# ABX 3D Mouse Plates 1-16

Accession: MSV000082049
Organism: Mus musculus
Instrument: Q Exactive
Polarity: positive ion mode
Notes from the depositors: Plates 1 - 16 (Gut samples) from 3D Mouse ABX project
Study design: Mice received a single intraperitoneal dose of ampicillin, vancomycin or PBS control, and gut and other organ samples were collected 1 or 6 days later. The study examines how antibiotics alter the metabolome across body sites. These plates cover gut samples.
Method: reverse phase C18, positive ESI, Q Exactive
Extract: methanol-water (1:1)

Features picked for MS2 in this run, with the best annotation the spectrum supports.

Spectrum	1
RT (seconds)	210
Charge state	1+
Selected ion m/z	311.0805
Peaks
(311.0805, 100) (C12H15N4O4S+ precursor), (245.1033, 18) (C12H13N4O2+ (H2O2S lost)), (236.0336, 5), (230.0797, 3),
(218.0231, 11) (C6H8N3O4S+ (C6H7N lost)), (173.0585, 3), (156.0768, 86) (C6H10N3O2+), (156.0114, 66) (C6H6NO2S+),
(155.0690, 5), (154.0612, 4) (C6H8N3O2+), (110.0600, 3) (C6H8NO+), (108.0444, 37) (C6H6NO+),
(92.0495, 17) (C6H6N+), (68.0498, 3)
Call: [M+H]+, C12H14N4O4S, c1c(NS(=O)(=O)c2ccc(N)cc2)nc(OC)nc1OC, Sulfadimethoxine [level 2] Alternative with the same formula: Sulfadoxine (COc1ncnc(NS(=O)(=O)c2ccc(N)cc2)c1OC). Class: Benzenoids > Benzene and substituted derivatives.

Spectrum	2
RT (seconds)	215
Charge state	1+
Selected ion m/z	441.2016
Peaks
(265.1548, 28) (C14H21N2O3+), (248.1282, 2) (C14H18NO3+), (178.0580, 7), (177.0549, 100) (C10H9O3+),
(145.0286, 28) (C9H5O2+), (120.0809, 6), (110.0717, 2), (89.1076, 4),
(86.0966, 26), (84.0810, 3), (72.0812, 11), (70.0655, 13)
Call: C24H28N2O6, [M+H]+: Diferuloyl putrescine or an isomer (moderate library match). c1c(C=CC(=O)NCCCCNC(=O)C=Cc2ccc(O)c(OC)c2)ccc(O)c1OC. Belongs to Benzenoids > Phenols.

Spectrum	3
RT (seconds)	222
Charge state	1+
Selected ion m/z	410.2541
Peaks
(410.2557, 57) (C22H36NO6+ precursor), (393.2271, 6) (C22H33O6+ (NH3 lost)), (351.1806, 12) (C19H27O6+ (C3H9N lost)), (249.1485, 31) (C15H21O3+),
(177.0552, 6) (C10H9O3+), (149.0601, 7) (C9H9O2+), (123.0441, 30) (C7H7O2+), (120.0810, 7) (C8H10N+),
(110.0713, 11), (86.0966, 46) (C5H12N+), (85.0287, 100) (C4H5O2+), (72.0811, 16) (C4H10N+),
(70.0656, 27) (C4H8N+), (60.0812, 20) (C3H10N+)
Call: CAR 15:4;O2, C22H35NO6, [M+H]+; acylcarnitine by its class-specific fragments.

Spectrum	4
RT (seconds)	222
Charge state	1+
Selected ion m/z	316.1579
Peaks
(316.1578, 100) (C15H26NO4S+ precursor), (270.1520, 39) (C14H24NO2S+ (CH2O2 lost)), (209.0999, 12) (C12H17OS+), (147.1174, 12) (C11H15+),
(133.1014, 22) (C10H13+), (132.0118, 44) (C4H6NO2S+), (99.0267, 10) (C5H7S+), (97.0107, 10) (C5H5S+),
(95.0856, 12) (C7H11+), (93.0700, 28) (C7H9+), (91.0543, 13) (C7H7+), (86.0966, 43) (C5H12N+),
(81.0702, 26) (C6H9+), (70.0655, 22) (C4H8N+)
Call: Ion formula probably C15H26NO4S+. Estimated probability 0.79.

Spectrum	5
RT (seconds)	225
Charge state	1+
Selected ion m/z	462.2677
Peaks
(462.2663, 65) (C26H40NO4S+ precursor), (337.2531, 49) (C24H33O+), (319.2430, 30) (C24H31+), (208.0648, 20) (C7H14NO4S+),
(199.1484, 23) (C15H19+), (185.1322, 21) (C14H17+), (161.1329, 33) (C12H17+), (159.1171, 40) (C12H15+),
(147.1168, 24) (C11H15+), (145.1015, 16) (C11H13+), (126.0222, 100) (C2H8NO3S+), (120.0813, 17),
(86.0966, 49), (70.0656, 25)
Call: Level 3: related to the [M+H-2H2O]+ ion of taurohyocholic acid, CC(CCC(=O)NCCS(=O)(=O)O)C1CCC2C3C(O)C(O)C4CC(O)CCC4(C)C3CCC12C, with -H2O (-18.0106 Da). Ion formula C26H40NO4S+. Treat the relationship as a lead only.

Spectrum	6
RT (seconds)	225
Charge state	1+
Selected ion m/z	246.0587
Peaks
(246.0587, 100) (C13H12NO2S+ precursor), (229.0323, 2) (C13H9O2S+ (NH3 lost)), (228.0484, 14) (C13H10NOS+ (H2O lost)), (213.0784, 7) (C13H11NO2+•),
(212.0710, 28) (C13H10NO2+ (H2S lost)), (204.0482, 19) (C11H10NOS+ (C2H2O lost)), (203.0531, 2) (C12H11OS+ (HNCO lost)), (201.0369, 3) (C12H9OS+ (CH3NO lost)),
(186.0911, 3) (C12H12NO+ (COS lost)), (176.0532, 5) (C10H10NS+ (C3H2O2 lost)), (173.0840, 3) (C11H11NO+•), (172.0760, 2) (C11H10NO+ (C2H2OS lost)),
(159.0807, 3) (C11H11O+ (C2HNOS lost)), (86.0966, 6)
Call: Ion C13H12NO2S+, likely [M+H]+ of C13H11NO2S; structure open. Estimated probability 1.00.

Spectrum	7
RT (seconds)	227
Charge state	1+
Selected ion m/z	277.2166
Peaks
(277.2167, 100) (C18H29O2+ precursor), (259.2054, 11) (C18H27O+ (H2O lost)), (149.1323, 15) (C11H17+), (135.1170, 35) (C10H15+),
(133.1016, 12) (C10H13+), (121.1014, 24) (C9H13+), (119.0859, 11) (C9H11+), (109.1013, 15) (C8H13+),
(107.0856, 30) (C8H11+), (95.0857, 21) (C7H11+), (93.0701, 48) (C7H9+), (81.0702, 30) (C6H9+),
(79.0546, 16) (C6H7+), (67.0546, 22) (C5H7+)
Call: Composition C18H29O2+; not identified further. Estimated probability 1.00.

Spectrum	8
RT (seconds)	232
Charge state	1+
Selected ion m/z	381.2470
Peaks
(131.0705, 73) (C6H11O3+), (117.0912, 3), (103.0753, 14) (C5H11O2+), (86.0968, 6),
(70.0656, 2), (59.0497, 100) (C3H7O+)
Call: Ion C18H37O8+, likely [M+H]+ of C18H36O8; structure open. Likely class: Organooxygen compounds. Estimated probability 0.96.
Possible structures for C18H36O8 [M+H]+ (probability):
- CC(O)COC(C)COC(C)COC(C)COC(C)COC(C)C(=O)O (in silico) 0.18
- CC(O)COC(C)COC(C)COC(C)C(=O)OC(C)COC(C)CO 0.05
- CC(O)COC(C)COC(C)COC(C)COC(C)COCCC(=O)O 0.03
- none of these 0.74

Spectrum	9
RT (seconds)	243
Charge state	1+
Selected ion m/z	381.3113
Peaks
(381.3126, 22) (C22H41N2O3+ precursor), (363.3019, 40) (C22H39N2O2+ (H2O lost)), (346.2740, 21) (C22H36NO2+ (H2O + NH3 lost)), (328.2621, 6),
(292.2265, 6) (C18H30NO2+ (C4H11NO lost)), (257.1899, 9), (229.1946, 9), (109.1014, 5) (C8H13+),
(98.0602, 10) (C5H8NO+), (95.0857, 10) (C7H11+), (89.1075, 58) (C4H13N2+), (81.0700, 8) (C6H9+),
(72.0812, 100) (C4H10N+), (67.0546, 7) (C5H7+)
Call: Ion C22H41N2O3+, likely [M+H]+ of C22H40N2O3; structure open. Estimated probability 0.82.
Possible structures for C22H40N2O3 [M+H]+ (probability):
- CCCCCC(O)C=CC1CCC(=O)C1CCCCC(=O)NCCCCN (in silico) 0.11
- none of these 0.89

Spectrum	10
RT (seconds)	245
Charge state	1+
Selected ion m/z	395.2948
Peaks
(395.2956, 100) (C27H39O2+ precursor), (313.2164, 13) (C21H29O2+ (C6H10 lost)), (253.1948, 26) (C19H25+), (252.1882, 20) (C19H24+•),
(211.1485, 72) (C16H19+), (209.1329, 18) (C16H17+), (197.1320, 13) (C15H17+), (169.1020, 15) (C13H13+),
(157.1012, 12) (C12H13+), (143.0858, 14) (C11H11+), (129.0699, 22) (C10H9+), (109.1014, 14) (C8H13+),
(97.1015, 11) (C7H13+), (70.0656, 18)
Call: The ion is best explained as C27H39O2+.

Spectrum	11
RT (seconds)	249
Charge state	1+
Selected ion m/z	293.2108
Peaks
(293.2114, 100) (C18H29O3+ precursor), (275.2003, 56) (C18H27O2+ (H2O lost)), (177.1274, 13) (C12H17O+), (163.1123, 16) (C11H15O+),
(151.1119, 78) (C10H15O+), (147.1172, 13) (C11H15+), (107.0857, 11) (C8H11+), (105.0701, 12) (C8H9+),
(95.0857, 29) (C7H11+), (95.0491, 48) (C6H7O+), (93.0702, 12) (C7H9+), (81.0702, 44) (C6H9+),
(71.0859, 14) (C5H11+), (67.0547, 14) (C5H7+)
Call: Composition C18H29O3+; not identified further. Estimated probability 1.00.

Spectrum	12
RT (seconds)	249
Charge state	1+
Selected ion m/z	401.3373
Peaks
(401.3383, 100) (C22H45N2O4+ precursor), (383.3265, 24) (C22H43N2O3+ (H2O lost)), (366.3004, 32) (C22H40NO3+ (H2O + NH3 lost)), (365.3169, 15) (C22H41N2O2+ (2 H2O lost)),
(348.2883, 18), (267.2327, 11) (C17H31O2+), (242.1733, 4), (109.1015, 5) (C8H13+),
(95.0856, 14) (C7H11+), (86.0966, 22) (C5H12N+), (81.0702, 4) (C6H9+), (73.0651, 5) (C4H9O+),
(72.0812, 75) (C4H10N+), (70.0655, 9) (C4H8N+)
Call: Ion C22H45N2O4+, likely [M+H]+ of C22H44N2O4; structure open. Estimated probability 0.95.

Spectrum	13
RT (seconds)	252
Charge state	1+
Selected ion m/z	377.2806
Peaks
(377.2801, 31) (C22H37N2O3+ precursor), (359.2699, 100) (C22H35N2O2+ (H2O lost)), (342.2435, 44) (C22H32NO2+ (H2O + NH3 lost)), (271.1698, 21),
(243.1747, 18) (C17H23O+), (201.0910, 14) (C13H13O2+), (147.0810, 13) (C10H11O+), (121.1012, 29) (C9H13+),
(107.0855, 16) (C8H11+), (93.0701, 17) (C7H9+), (81.0700, 12) (C6H9+), (79.0546, 17) (C6H7+),
(72.0812, 73) (C4H10N+), (67.0546, 14) (C5H7+)
Call: Ion C22H37N2O3+, likely [M+H]+ of C22H36N2O3; structure open. Estimated probability 0.95.

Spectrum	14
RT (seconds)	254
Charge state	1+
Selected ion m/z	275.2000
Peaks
(275.2004, 100) (C18H27O2+ precursor), (257.1900, 16) (C18H25O+ (H2O lost)), (149.0964, 11) (C10H13O+), (147.1173, 19) (C11H15+),
(145.1013, 11) (C11H13+), (135.0803, 13) (C9H11O+), (133.1015, 26) (C10H13+), (121.1012, 10) (C9H13+),
(119.0856, 26) (C9H11+), (107.0855, 12) (C8H11+), (105.0701, 15) (C8H9+), (93.0700, 11) (C7H9+),
(91.0542, 20) (C7H7+), (67.0546, 12) (C5H7+)
Call: Composition C18H27O2+; not identified further. Likely class: Fatty Acyls. Estimated probability 1.00.

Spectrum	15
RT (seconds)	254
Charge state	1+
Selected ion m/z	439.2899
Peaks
(277.1802, 5), (231.1128, 2), (131.0705, 82) (C6H11O3+), (123.0441, 6) (C7H7O2+),
(117.0913, 7) (C6H13O2+), (103.0756, 13) (C5H11O2+), (85.0288, 14) (C4H5O2+), (60.0813, 4),
(59.0497, 100) (C3H7O+)
Call: Ion C21H43O9+, likely [M+H]+ of C21H42O9; structure open. Likely class: Organooxygen compounds. Estimated probability 0.96.
Possible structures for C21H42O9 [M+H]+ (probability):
- CC(O)COC(C)COC(C)COC(C)COC(C)COC(C)COC(C)C(=O)O (in silico) 0.17
- CC(O)COC(C)COC(C)COC(C)COC(C)COC(C)COCCC(=O)O 0.08
- none of these 0.75

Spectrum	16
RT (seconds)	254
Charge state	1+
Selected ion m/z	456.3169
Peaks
(189.1122, 3), (175.1333, 3), (132.0740, 4), (131.0704, 100) (C6H11O3+),
(117.0913, 7) (C6H13O2+), (103.0754, 12) (C5H11O2+), (86.0967, 4), (59.0497, 73) (C3H7O+)
Call: Ion C21H46NO9+, likely [M+NH4]+ of C21H42O9; structure open. Likely class: Organooxygen compounds. Estimated probability 0.99.
Possible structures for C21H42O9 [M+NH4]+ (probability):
- CC(O)COC(C)COC(C)COC(C)COC(C)COC(C)COC(C)C(=O)O (in silico) 0.15
- CC(O)COC(C)COC(C)COC(C)COC(C)COC(C)COCCC(=O)O 0.05
- none of these 0.80

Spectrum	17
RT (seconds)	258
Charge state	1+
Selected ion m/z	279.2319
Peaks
(279.2321, 100) (C18H31O2+ precursor), (261.2216, 36) (C18H29O+ (H2O lost)), (137.1328, 15) (C10H17+), (135.1170, 26) (C10H15+),
(123.1169, 27) (C9H15+), (121.1013, 29) (C9H13+), (109.1014, 47) (C8H13+), (107.0855, 25) (C8H11+),
(95.0857, 84) (C7H11+), (93.0701, 22) (C7H9+), (83.0858, 15) (C6H11+), (81.0702, 82) (C6H9+),
(69.0703, 22) (C5H9+), (67.0547, 55) (C5H7+)
Call: Composition C18H31O2+; not identified further. Likely class: Fatty Acyls. Estimated probability 1.00.

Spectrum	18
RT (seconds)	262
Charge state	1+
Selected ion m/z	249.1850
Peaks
(249.1855, 100) (C16H25O2+ precursor), (231.1749, 13) (C16H23O+ (H2O lost)), (213.1651, 12) (C16H21+ (2 H2O lost)), (149.0966, 12) (C10H13O+),
(137.0966, 18) (C9H13O+), (135.1170, 34) (C10H15+), (133.1016, 15) (C10H13+), (121.1014, 89) (C9H13+),
(107.0857, 24) (C8H11+), (95.0857, 17) (C7H11+), (93.0700, 43) (C7H9+), (81.0702, 17) (C6H9+),
(79.0546, 15) (C6H7+), (67.0547, 15) (C5H7+)
Call: Composition C16H25O2+; not identified further. Estimated probability 1.00.

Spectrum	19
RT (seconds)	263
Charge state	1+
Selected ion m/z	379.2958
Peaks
(379.2960, 100) (C22H39N2O3+ precursor), (362.2691, 20) (C22H36NO3+ (NH3 lost)), (361.2855, 23) (C22H37N2O2+ (H2O lost)), (344.2595, 12) (C22H34NO2+ (H2O + NH3 lost)),
(255.1740, 5), (245.1913, 7) (C17H25O+), (227.1790, 5), (109.1012, 9) (C8H13+),
(95.0857, 11) (C7H11+), (93.0699, 5) (C7H9+), (81.0703, 10) (C6H9+), (72.0812, 57) (C4H10N+),
(70.0655, 11) (C4H8N+), (67.0546, 8) (C5H7+)
Call: Ion C22H39N2O3+, likely [M+H]+ of C22H38N2O3; structure open. Estimated probability 0.84.

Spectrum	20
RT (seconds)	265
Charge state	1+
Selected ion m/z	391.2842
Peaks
(373.2752, 22) (C24H37O3+ (H2O lost)), (355.2640, 100) (C24H35O2+ (2 H2O lost)), (337.2535, 29) (C24H33O+ (3 H2O lost)), (319.2417, 13) (C24H31+ (H8O4 lost)),
(173.1326, 12) (C13H17+), (161.1329, 17) (C12H17+), (159.1172, 40) (C12H15+), (145.1015, 19) (C11H13+),
(135.1170, 16) (C10H15+), (133.1014, 12) (C10H13+), (121.1014, 14) (C9H13+), (105.0702, 12) (C8H9+),
(95.0856, 12) (C7H11+), (81.0701, 24) (C6H9+)
Call: Composition C24H39O4+; not identified further. Likely class: Steroids and steroid derivatives. Estimated probability 1.00.

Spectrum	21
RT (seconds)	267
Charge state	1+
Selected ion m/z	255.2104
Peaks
(255.2108, 100) (C19H27+ precursor), (239.1797, 5) (C18H23+ (CH4 lost)), (224.1247, 7), (215.1191, 6),
(199.1478, 5) (C15H19+ (C4H8 lost)), (173.1326, 8) (C13H17+ (C6H10 lost)), (161.1323, 5) (C12H17+ (C7H10 lost)), (159.1172, 17) (C12H15+ (C7H12 lost)),
(147.1172, 8) (C11H15+), (145.1011, 8) (C11H13+), (107.0856, 6) (C8H11+), (105.0699, 8) (C8H9+),
(95.0856, 4) (C7H11+), (81.0701, 5) (C6H9+)
Call: Composition C19H27+; not identified further. Estimated probability 0.96.
Possible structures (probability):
- Androsterone, CC12CCC3C(CCC4CC(O)CCC43C)C1CCC2=O as [M+H-2H2O]+ 0.17
- CC12CCCC1C1=CC=C3C=CCCC3(C)C1CC2 as [M+H]+ 0.16
- none of these 0.67

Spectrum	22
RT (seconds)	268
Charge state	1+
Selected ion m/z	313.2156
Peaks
(313.2162, 100) (C21H29O2+ precursor), (213.1637, 12) (C16H21+), (199.1482, 29) (C15H19+), (185.1327, 28) (C14H17+),
(183.1176, 10) (C14H15+), (173.1326, 20) (C13H17+), (171.1171, 77) (C13H15+), (159.1172, 34) (C12H15+),
(157.1015, 45) (C12H13+), (145.1014, 32) (C11H13+), (133.1013, 61) (C10H13+), (119.0857, 78) (C9H11+),
(95.0857, 15) (C7H11+), (85.0648, 9) (C5H9O+)
Call: Ion formula probably C21H29O2+. Estimated probability 0.81.

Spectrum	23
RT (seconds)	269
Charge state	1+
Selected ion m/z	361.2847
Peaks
(361.2855, 100) (C22H37N2O2+ precursor), (344.2591, 65) (C22H34NO2+ (NH3 lost)), (290.2114, 15) (C18H28NO2+ (C4H9N lost)), (273.1850, 19) (C18H25O2+ (C4H12N2 lost)),
(255.1742, 13), (245.1903, 20) (C17H25O+), (175.0756, 16) (C11H11O2+), (163.0755, 18) (C10H11O2+),
(151.0756, 12) (C9H11O2+), (147.0806, 21) (C10H11O+), (123.1168, 11) (C9H15+), (81.0701, 23) (C6H9+),
(72.0811, 83) (C4H10N+), (67.0546, 26) (C5H7+)
Call: Composition C22H37N2O2+; not identified further. Estimated probability 0.99.

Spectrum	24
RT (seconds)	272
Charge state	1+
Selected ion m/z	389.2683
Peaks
(389.2690, 22) (C24H37O4+ precursor), (371.2587, 41) (C24H35O3+ (H2O lost)), (353.2481, 100) (C24H33O2+ (2 H2O lost)), (335.2374, 82) (C24H31O+ (3 H2O lost)),
(317.2267, 32) (C24H29+ (H8O4 lost)), (271.1697, 19) (C18H23O2+), (253.1588, 19), (245.1536, 24) (C16H21O2+),
(235.1486, 17), (227.1438, 15) (C16H19O+), (209.1323, 14) (C16H17+), (199.1485, 13) (C15H19+),
(157.1016, 14) (C12H13+), (95.0856, 16) (C7H11+)
Call: Composition C24H37O4+; not identified further. Likely class: Steroids and steroid derivatives. Estimated probability 1.00.

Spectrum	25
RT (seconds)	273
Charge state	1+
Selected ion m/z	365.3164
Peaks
(365.3159, 100) (C22H41N2O2+ precursor), (349.2928, 6), (348.2902, 63) (C22H38NO2+ (NH3 lost)), (330.2790, 4) (C22H36NO+ (H2O + NH3 lost)),
(121.1012, 6) (C9H13+), (119.0854, 5) (C9H11+), (109.1011, 4) (C8H13+), (98.0602, 6) (C5H8NO+),
(95.0855, 11) (C7H11+), (93.0698, 5) (C7H9+), (81.0702, 10) (C6H9+), (72.0811, 72) (C4H10N+),
(70.0655, 23) (C4H8N+), (67.0545, 8) (C5H7+)
Call: Composition C22H41N2O2+; not identified further. Estimated probability 0.99.

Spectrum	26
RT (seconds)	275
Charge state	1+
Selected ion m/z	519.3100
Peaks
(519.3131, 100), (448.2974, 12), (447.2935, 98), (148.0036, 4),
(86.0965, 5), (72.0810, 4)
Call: No confident match or formula.

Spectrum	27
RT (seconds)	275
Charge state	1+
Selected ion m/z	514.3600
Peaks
(189.1125, 4), (132.0727, 3), (131.0704, 100) (C6H11O3+), (117.0911, 13) (C6H13O2+),
(103.0755, 14) (C5H11O2+), (86.0967, 4), (59.0496, 94) (C3H7O+)
Call: Ion C24H52NO10+, likely [M+NH4]+ of C24H48O10; structure open. Estimated probability 0.98.
Possible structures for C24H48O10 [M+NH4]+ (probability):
- CC(O)COC(C)COC(C)COC(C)COC(C)COC(C)COC(C)COC(C)C(=O)O (in silico) 0.16
- CC(O)COC(C)COC(C)COC(C)C(=O)OC(C)COC(C)COC(C)COC(C)CO 0.08
- CC(O)COC(C)COC(C)COC(C)COC(C)COC(C)COC(C)COCCC(=O)O 0.04
- none of these 0.72

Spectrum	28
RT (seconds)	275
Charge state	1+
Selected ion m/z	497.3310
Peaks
(447.3486, 2), (131.0704, 75) (C6H11O3+), (117.0913, 5) (C6H13O2+), (103.0754, 13) (C5H11O2+),
(86.0965, 6), (59.0496, 100) (C3H7O+)
Call: Composition C24H49O10+; not identified further. Estimated probability 0.97.

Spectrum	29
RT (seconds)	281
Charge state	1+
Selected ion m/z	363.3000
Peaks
(363.3022, 58) (C22H39N2O2+ precursor), (346.2755, 26) (C22H36NO2+ (NH3 lost)), (346.2043, 9), (257.1905, 9),
(229.1959, 9) (C17H25+), (208.0971, 13), (196.0978, 10), (166.0865, 10) (C9H12NO2+),
(159.1169, 9) (C12H15+), (145.1019, 10) (C11H13+), (131.0857, 9) (C10H11+), (81.0701, 11) (C6H9+),
(72.0812, 100) (C4H10N+), (70.0657, 59) (C4H8N+)
Call: Ion formula probably C22H39N2O2+. Estimated probability 0.76.

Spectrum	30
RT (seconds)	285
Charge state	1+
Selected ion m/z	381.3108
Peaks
(381.3121, 25) (C22H41N2O3+ precursor), (364.3072, 10), (363.3013, 100) (C22H39N2O2+ (H2O lost)), (346.2747, 53) (C22H36NO2+ (H2O + NH3 lost)),
(292.2271, 26) (C18H30NO2+ (C4H11NO lost)), (275.2005, 17), (257.1898, 5), (247.2065, 7) (C17H27O+),
(163.0755, 16) (C10H11O2+), (151.0756, 15) (C9H11O2+), (135.0807, 5) (C9H11O+), (83.0857, 7) (C6H11+),
(72.0812, 43) (C4H10N+), (69.0703, 14) (C5H9+)
Call: Ion C22H41N2O3+, likely [M+H]+ of C22H40N2O3; structure open. Estimated probability 0.95.

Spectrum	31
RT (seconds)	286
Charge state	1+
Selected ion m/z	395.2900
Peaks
(395.2925, 100) (C22H39N2O4+ precursor), (236.1868, 8) (C11H26NO4+), (211.1487, 16) (C16H19+), (197.1321, 9) (C15H17+),
(143.0848, 7) (C11H11+), (123.1167, 12) (C9H15+), (70.0655, 10) (C4H8N+), (67.0546, 7) (C5H7+)
Call: Ion formula probably C22H39N2O4+. Estimated probability 0.75.

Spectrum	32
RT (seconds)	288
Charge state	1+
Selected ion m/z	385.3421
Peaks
(385.3435, 42) (C22H45N2O3+ precursor), (368.3387, 10), (367.3326, 100) (C22H43N2O2+ (H2O lost)), (351.3098, 11),
(350.3058, 93) (C22H40NO2+ (H2O + NH3 lost)), (350.2625, 3), (121.1014, 8) (C9H13+), (109.1013, 3),
(95.0857, 8) (C7H11+), (81.0703, 8) (C6H9+), (72.0811, 63) (C4H10N+), (69.0703, 3),
(67.0547, 4) (C5H7+), (55.0548, 3)
Call: Ion C22H45N2O3+, likely [M+H]+ of C22H44N2O3; structure open. Estimated probability 0.98.

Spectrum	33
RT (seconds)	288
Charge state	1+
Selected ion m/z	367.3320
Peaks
(367.3327, 100) (C22H43N2O2+ precursor), (351.3092, 11), (350.3462, 3), (350.3055, 77) (C22H40NO2+ (NH3 lost)),
(332.2950, 3) (C22H38NO+ (H2O + NH3 lost)), (135.1170, 4) (C10H15+), (109.1015, 3), (97.1013, 3),
(95.0856, 10) (C7H11+), (81.0701, 8) (C6H9+), (72.0811, 58) (C4H10N+), (70.0655, 7) (C4H8N+),
(67.0546, 3) (C5H7+), (55.0548, 3)
Call: Composition C22H43N2O2+; not identified further. Estimated probability 0.99.
